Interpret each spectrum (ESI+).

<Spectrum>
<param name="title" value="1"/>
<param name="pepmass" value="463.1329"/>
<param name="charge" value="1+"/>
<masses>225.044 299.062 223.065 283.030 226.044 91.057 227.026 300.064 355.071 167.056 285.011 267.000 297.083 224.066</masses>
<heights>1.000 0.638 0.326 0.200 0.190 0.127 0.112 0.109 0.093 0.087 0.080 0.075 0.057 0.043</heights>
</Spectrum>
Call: The ion is C23H22F3N2O3S+. Confidence 0.92. RT = 4.5 min

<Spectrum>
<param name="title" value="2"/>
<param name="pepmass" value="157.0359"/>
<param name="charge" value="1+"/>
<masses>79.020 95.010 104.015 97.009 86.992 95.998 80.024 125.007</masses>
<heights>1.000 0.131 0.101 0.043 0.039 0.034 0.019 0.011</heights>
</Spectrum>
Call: The ion is C4H13O2S2+. Confidence 0.97. RT = 1.7 min

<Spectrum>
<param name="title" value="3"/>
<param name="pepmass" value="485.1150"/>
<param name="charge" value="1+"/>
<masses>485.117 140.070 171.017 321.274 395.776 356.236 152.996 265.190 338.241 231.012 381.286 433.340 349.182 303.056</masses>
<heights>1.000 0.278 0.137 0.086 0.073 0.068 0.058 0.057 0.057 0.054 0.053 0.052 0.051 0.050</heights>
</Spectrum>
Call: The ion is C23H21F3N2NaO3S+. Another ion of the same compound would help confirm this. Confidence 0.90. RT = 4.5 min

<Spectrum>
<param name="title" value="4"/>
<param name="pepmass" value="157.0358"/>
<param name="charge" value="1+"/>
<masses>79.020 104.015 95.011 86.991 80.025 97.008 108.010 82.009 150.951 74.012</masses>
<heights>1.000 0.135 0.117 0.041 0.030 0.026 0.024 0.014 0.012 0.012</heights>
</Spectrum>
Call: The ion is C4H13O2S2+. Confidence 0.97. RT = 2.7 min

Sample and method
Acquired on: Maxis II HD Bruker q-TOF
Study design: A library of pure natural product standards isolated from various species was analyzed by untargeted LC-MS/MS in positive ion mode to build spectral libraries. of 96-well plates were pooled by column, and blank runs are included.
Run type: blank
Title: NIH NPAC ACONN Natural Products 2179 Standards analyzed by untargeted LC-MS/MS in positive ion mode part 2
Tags: Standards, Natural Products, NIH, Spectral libraries, Pure compounds
Accession: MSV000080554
